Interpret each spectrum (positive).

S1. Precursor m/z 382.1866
215.128:16[C11H19O4+] 255.138:16[C17H19O2+] 257.154:16[C17H21O2+] 259.133:13[C16H19O3+] 273.149:16[C17H21O3+] 283.133:21[C18H19O3+ (CH9NO4 lost)] 287.128:14[C17H19O4+ (C2H9NO3 lost)] 301.144:49[C18H21O4+ (CH7NO3 lost)] 301.179:16 305.139:19[C17H21O5+ (C2H7NO2 lost)] 319.155:56[C18H23O5+ (CH5NO2 lost)] 329.138:38[C19H21O5+ (2 H2O + NH3 lost)] 329.175:25 347.149:100[C19H23O6+ (H2O + NH3 lost)] 347.187:36 365.159:92[C19H25O7+ (NH3 lost)] 365.197:22 382.187:34[C19H28NO7+ (precursor)]
Annotation: Ion C19H28NO7+, likely [M+NH4]+ of C19H24O7; structure open. Retention 5.1 min.

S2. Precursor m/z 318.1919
57.034:5[C3H5O+] 59.049:7[C3H7O+] 95.086:11[C7H11+] 97.065:70[C6H9O+] 99.044:100[C5H7O2+] 101.060:36[C5H9O2+] 109.065:7[C7H9O+] 109.101:6[C8H13+] 115.076:40[C6H11O2+] 123.081:13 125.060:6[C7H9O2+] 137.096:8[C9H13O+] 155.107:6[C9H15O2+] 157.086:40[C8H13O3+] 237.149:5[C14H21O3+ (CH7NO3 lost)] 265.144:12[C15H21O4+ (2 H2O + NH3 lost)] 301.165:8[C15H25O6+ (NH3 lost)] 318.192:12[C15H28NO6+ (precursor)]
Annotation: Ion formula C15H28NO6+; adduct and structure open. Retention 5.1 min.

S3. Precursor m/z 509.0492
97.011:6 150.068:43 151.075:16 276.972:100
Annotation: Unassigned. Retention 5.1 min.

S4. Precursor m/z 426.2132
215.128:100[C11H19O4+] 299.164:8[C19H23O3+] 313.143:8[C19H21O4+] 317.175:7[C19H25O4+] 327.159:14[C20H23O4+ (CH9NO4 lost)] 331.154:10[C19H23O5+ (C2H9NO3 lost)] 345.132:8 345.169:23[C20H25O5+ (CH7NO3 lost)] 355.153:9[C21H23O5+ (H9NO3 lost)] 363.142:10 363.180:14[C20H27O6+ (CH5NO2 lost)] 373.164:23[C21H25O6+ (2 H2O + NH3 lost)] 391.135:14 391.175:42[C21H27O7+ (H2O + NH3 lost)] 391.227:10 408.231:32 409.145:12 409.185:25[C21H29O8+ (NH3 lost)]
Annotation: Ion C21H32NO8+, likely [M+NH4]+ of C21H28O8; structure open. Retention 5.1 min.

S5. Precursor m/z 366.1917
95.086:19[C7H11+] 109.101:15[C8H13+] 154.123:19[C9H16NO+] 163.075:17[C10H11O2+] 174.127:21[C12H16N+] 181.086:16[C10H13O3+] 199.133:88[C11H19O3+] 257.154:17[C17H21O2+] 272.201:89 285.149:32[C18H21O3+ (CH7NO3 lost)] 303.159:46[C18H23O4+ (CH5NO2 lost)] 313.144:26[C19H21O4+ (2 H2O + NH3 lost)] 331.118:15 331.154:78[C19H23O5+ (H2O + NH3 lost)] 348.218:39 349.128:25 349.165:100[C19H25O6+ (NH3 lost)] 366.190:34[C19H28NO6+ (precursor)]
Annotation: Ion formula C19H28NO6+; adduct and structure open. Retention 5.2 min.

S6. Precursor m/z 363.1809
69.034:40[C4H5O+] 97.065:21[C6H9O+] 107.086:23[C8H11+] 109.065:23[C7H9O+] 119.086:25[C9H11+] 123.080:20 257.154:21[C17H21O2+] 271.169:21[C18H23O2+ (C2H4O4 lost)] 281.154:24[C19H21O2+ (CH6O4 lost)] 285.149:30[C18H21O3+ (C2H6O3 lost)] 299.165:44[C19H23O3+ (CH2O2 + H2O lost)] 303.160:26[C18H23O4+ (C2H4O2 lost)] 317.139:26[C18H21O5+ (C2H6O lost)] 317.175:39[C19H25O4+ (CH2O2 lost)] 327.160:47[C20H23O4+ (2 H2O lost)] 345.133:37 345.171:73[C20H25O5+ (H2O lost)] 363.182:100[C20H27O6+ (precursor)]
Annotation: Ion formula C20H27O6+; adduct and structure open. Retention 5.2 min.

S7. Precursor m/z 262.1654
95.086:9[C7H11+] 107.086:9[C8H11+] 109.101:30[C8H13+] 111.044:9[C6H7O2+] 121.101:18 127.112:26[C8H15O+] 131.085:8[C10H11+] 139.112:10[C9H15O+] 149.096:27[C10H13O+] 167.107:100[C10H15O2+ (C2H9NO3 lost)] 173.117:11[C9H17O3+ (C3H7NO2 lost)] 177.091:10[C11H13O2+ (CH11NO3 lost)] 181.122:21[C11H17O2+ (CH7NO3 lost)] 195.101:61[C11H15O3+ (CH9NO2 lost)] 209.117:14[C12H17O3+ (2 H2O + NH3 lost)] 213.112:31[C11H17O4+ (CH7NO lost)] 227.128:29[C12H19O4+ (H2O + NH3 lost)] 244.097:10
Annotation: Ion C12H24NO5+, likely [M+NH4]+ of C12H20O5; structure open. Retention 5.2 min.

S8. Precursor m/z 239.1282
85.029:83[C4H5O2+] 95.086:31[C7H11+] 97.065:34[C6H9O+] 107.086:33[C8H11+] 111.044:28[C6H7O2+] 123.081:27 125.096:100[C8H13O+] 137.096:72[C9H13O+] 139.075:31[C8H11O2+] 155.107:21[C9H15O2+ (C4H4O2 lost)] 161.096:31[C11H13O+ (C2H6O3 lost)] 163.075:29[C10H11O2+ (C3H8O2 lost)] 179.106:58[C11H15O2+ (C2H4O2 lost)] 193.122:20[C12H17O2+ (CH2O2 lost)] 197.117:32[C11H17O3+ (C2H2O lost)] 203.106:23[C13H15O2+ (2 H2O lost)] 221.117:68[C13H17O3+ (H2O lost)] 239.127:76[C13H19O4+ (precursor)]
Annotation: Ion formula C13H19O4+; adduct and structure open. Retention 5.2 min.

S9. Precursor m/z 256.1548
85.029:11[C4H5O2+] 95.086:9[C7H11+] 109.065:8[C7H9O+] 111.044:61[C6H7O2+] 111.081:29[C7H11O+] 125.096:20[C8H13O+] 137.096:18[C9H13O+] 139.075:36[C8H11O2+] 160.120:9 161.096:9[C11H13O+ (C2H9NO3 lost)] 179.106:17[C11H15O2+ (C2H7NO2 lost)] 193.122:25[C12H17O2+ (CH5NO2 lost)] 197.117:11[C11H17O3+ (C2H5NO lost)] 203.106:11[C13H15O2+ (2 H2O + NH3 lost)] 220.142:15 221.117:40[C13H17O3+ (H2O + NH3 lost)] 238.151:8 239.128:100[C13H19O4+ (NH3 lost)]
Annotation: Ion C13H22NO4+, likely [M+NH4]+ of C13H18O4; structure open. Retention 5.2 min.

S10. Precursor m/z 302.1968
85.029:17[C4H5O2+] 95.086:11[C7H11+] 97.065:13[C6H9O+] 109.065:12[C7H9O+] 111.044:15[C6H7O2+] 113.060:15[C6H9O2+] 113.096:11[C7H13O+] 123.081:11 155.107:48[C9H15O2+] 203.143:18[C14H19O+ (CH9NO4 lost)] 207.138:24[C13H19O2+ (C2H9NO3 lost)] 221.154:52[C14H21O2+ (CH7NO3 lost)] 231.138:20[C15H19O2+ (H9NO3 lost)] 249.149:100[C15H21O3+ (2 H2O + NH3 lost)] 267.123:12 267.159:53[C15H23O4+ (H2O + NH3 lost)] 285.133:13 285.169:20[C15H25O5+ (NH3 lost)]
Annotation: Ion formula C15H28NO5+; adduct and structure open. Retention 5.2 min.

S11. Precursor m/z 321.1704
107.086:13[C8H11+] 109.065:16[C7H9O+] 119.086:14[C9H11+] 123.080:17 157.101:13[C12H13+] 173.096:13[C12H13O+] 175.111:12[C12H15O+] 215.108:13[C14H15O2+] 215.143:13[C15H19O+] 243.138:16[C16H19O2+ (C2H6O3 lost)] 257.154:25[C17H21O2+ (CH2O2 + H2O lost)] 261.148:29[C16H21O3+ (C2H4O2 lost)] 275.129:14[C16H19O4+ (C2H6O lost)] 275.164:25[C17H23O3+ (CH2O2 lost)] 285.149:28[C18H21O3+ (2 H2O lost)] 303.124:21 303.159:63[C18H23O4+ (H2O lost)] 321.170:100[C18H25O5+ (precursor)]
Annotation: Ion C18H25O5+, likely [M+H]+ of C18H24O5; structure open. Retention 5.3 min.

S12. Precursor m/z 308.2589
69.070:100[C5H9+] 86.060:4[C4H8NO+] 87.044:9[C4H7O2+] 98.060:8[C5H8NO+] 102.055:7[C4H8NO2+] 104.071:40[C4H10NO2+] 116.071:27[C5H10NO2+] 170.117:25[C9H16NO2+] 172.133:25[C9H18NO2+] 184.133:15[C10H18NO2+] 238.180:21[C14H24NO2+ (C5H10 lost)] 240.196:57[C14H26NO2+ (C5H8 lost)] 273.148:4 308.258:83[C19H34NO2+ (precursor)]
Annotation: Ion formula C19H34NO2+; adduct and structure open. Retention 5.3 min.

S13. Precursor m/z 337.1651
107.086:24[C8H11+] 109.065:24[C7H9O+] 123.080:30 137.060:23[C8H9O2+] 151.076:21[C9H11O2+] 175.112:23[C12H15O+] 213.127:22[C15H17O+] 217.122:23[C14H17O2+] 231.138:33[C15H19O2+] 245.154:28[C16H21O2+ (C2H4O4 lost)] 255.138:25[C17H19O2+ (CH6O4 lost)] 259.133:29[C16H19O3+ (C2H6O3 lost)] 273.149:51[C17H21O3+ (CH2O2 + H2O lost)] 277.145:24[C16H21O4+ (C2H4O2 lost)] 291.160:42[C17H23O4+ (CH2O2 lost)] 301.145:49[C18H21O4+ (2 H2O lost)] 319.155:91[C18H23O5+ (H2O lost)] 337.166:100[C18H25O6+ (precursor)]
Annotation: Ion formula C18H25O6+; adduct and structure open. Retention 5.3 min.

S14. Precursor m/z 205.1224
105.070:6[C8H9+] 117.070:4[C9H9+ (C4H8O2 lost)] 119.086:10[C9H11+ (C4H6O2 lost)] 121.101:4 131.085:7[C10H11+ (C3H6O2 lost)] 143.086:10[C11H11+ (C2H6O2 lost)] 145.065:4[C10H9O+ (C3H8O lost)] 145.101:16[C11H13+ (C2H4O2 lost)] 147.080:5[C10H11O+ (C3H6O lost)] 159.080:6[C11H11O+ (C2H6O lost)] 159.117:18[C12H15+ (CH2O2 lost)] 161.096:32[C11H13O+ (C2H4O lost)] 163.075:4[C10H11O2+ (C3H6 lost)] 163.112:9[C11H15O+ (C2H2O lost)] 177.127:8[C12H17O+ (CO lost)] 187.111:27[C13H15O+ (H2O lost)] 188.136:4 205.122:100[C13H17O2+ (precursor)]
Annotation: Ion formula C13H17O2+; adduct and structure open. Retention 5.3 min.

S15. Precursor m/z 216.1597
57.034:22[C3H5O+] 107.086:9[C8H11+] 121.101:12 125.096:5[C8H13O+ (C3H9NO2 lost)] 135.117:12[C10H15+ (CH7NO3 lost)] 145.101:8[C11H13+ (H9NO3 lost)] 163.112:58[C11H15O+ (2 H2O + NH3 lost)] 181.122:100[C11H17O2+ (H2O + NH3 lost)] 199.133:37[C11H19O3+ (NH3 lost)]
Annotation: Ion C11H22NO3+, likely [M+NH4]+ of C11H18O3; structure open. Retention 5.3 min.
Ranked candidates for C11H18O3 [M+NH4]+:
- 5-(6-oxoheptyl)oxolan-2-one, CC(=O)CCCCCC1CCC(=O)O1 0.30
- undecane-2,5,10-trione, CC(=O)CCCCC(=O)CCC(C)=O 0.12
- CC(=O)CCCCC1OC(=O)CC1C (in silico) 0.04
- not listed 0.54

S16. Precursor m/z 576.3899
95.086:5[C7H11+] 114.055:9[C5H8NO2+] 166.123:100[C10H16NO+] 540.367:4[C33H50NO5+ (2 H2O lost)] 558.380:40[C33H52NO6+ (H2O lost)] 576.390:81[C33H54NO7+ (precursor)]
Annotation: Tentative composition C33H54NO7+. Retention 5.3 min.

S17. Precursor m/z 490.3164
110.097:85[C7H12N+] 416.315:9[C26H42NO3+ (C2H2O3 lost)] 472.305:34[C28H42NO5+ (H2O lost)] 490.316:100[C28H44NO6+ (precursor)]
Annotation: Ion formula C28H44NO6+; adduct and structure open. Retention 5.3 min.

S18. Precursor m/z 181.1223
57.034:70 75.044:6 79.054:18[C6H7+] 81.070:7[C6H9+] 93.070:14[C7H9+ (C4H8O2 lost)] 95.086:5[C7H11+ (C4H6O2 lost)] 97.065:5[C6H9O+ (C5H8O lost)] 105.070:13[C8H9+ (C3H8O2 lost)] 107.086:35[C8H11+ (C3H6O2 lost)] 109.065:24 119.086:10[C9H11+ (C2H6O2 lost)] 121.065:6[C8H9O+ (C3H8O lost)] 121.101:51 123.080:24 135.117:33[C10H15+ (CH2O2 lost)] 145.101:28[C11H13+ (2 H2O lost)] 163.112:100[C11H15O+ (H2O lost)] 181.122:60[C11H17O2+ (precursor)]
Annotation: [M+H]+ of C11H16O2. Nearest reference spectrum Dihydroactinidiolide, CC1(C)CCCC2(C)OC(=O)C=C12; the fit is partial, so an isomer is as likely. Class: Organoheterocyclic compounds / Benzofurans. May be an in-source fragment of S15. Retention 5.3 min.

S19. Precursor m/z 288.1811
97.065:8[C6H9O+] 99.044:7[C5H7O2+] 111.044:9[C6H7O2+] 111.081:9[C7H11O+] 113.060:7[C6H9O2+] 123.081:8 127.075:6[C7H11O2+] 135.117:9[C10H15+] 151.075:9[C9H11O2+] 171.116:8[C13H15+] 189.127:14[C13H17O+ (CH9NO4 lost)] 199.111:6[C14H15O+ (H11NO4 lost)] 207.138:36[C13H19O2+ (CH7NO3 lost)] 217.122:25[C14H17O2+ (H9NO3 lost)] 225.148:11[C13H21O3+ (CH5NO2 lost)] 235.133:50[C14H19O3+ (2 H2O + NH3 lost)] 253.143:100[C14H21O4+ (H2O + NH3 lost)] 271.154:10[C14H23O5+ (NH3 lost)]
Annotation: Ion C14H26NO5+, likely [M+NH4]+ of C14H22O5; structure open. Retention 5.3 min.

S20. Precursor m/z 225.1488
81.070:15[C6H9+] 95.086:29[C7H11+] 107.086:17[C8H11+] 109.101:16[C8H13+] 119.086:15[C9H11+] 121.101:14 123.080:49 137.096:18[C9H13O+ (C4H8O2 lost)] 147.117:40[C11H15+ (C2H6O3 lost)] 149.096:18[C10H13O+ (C3H8O2 lost)] 165.091:29[C10H13O2+ (C3H8O lost)] 165.127:21[C11H17O+ (C2H4O2 lost)] 167.107:21[C10H15O2+ (C3H6O lost)] 179.106:13[C11H15O2+ (C2H6O lost)] 189.127:13[C13H17O+ (2 H2O lost)] 193.122:21[C12H17O2+ (CH4O lost)] 207.138:23[C13H19O2+ (H2O lost)] 225.148:100[C13H21O3+ (precursor)]
Annotation: Ion formula C13H21O3+; adduct and structure open. Retention 5.3 min.

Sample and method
Source given for the study: environmental samples
MS platform: Q Exactive
Method: positive mode, MS2 DDA, Q Exactive
Extract: solid phase extraction (PPL)
Setting: pier surface seawater
Material: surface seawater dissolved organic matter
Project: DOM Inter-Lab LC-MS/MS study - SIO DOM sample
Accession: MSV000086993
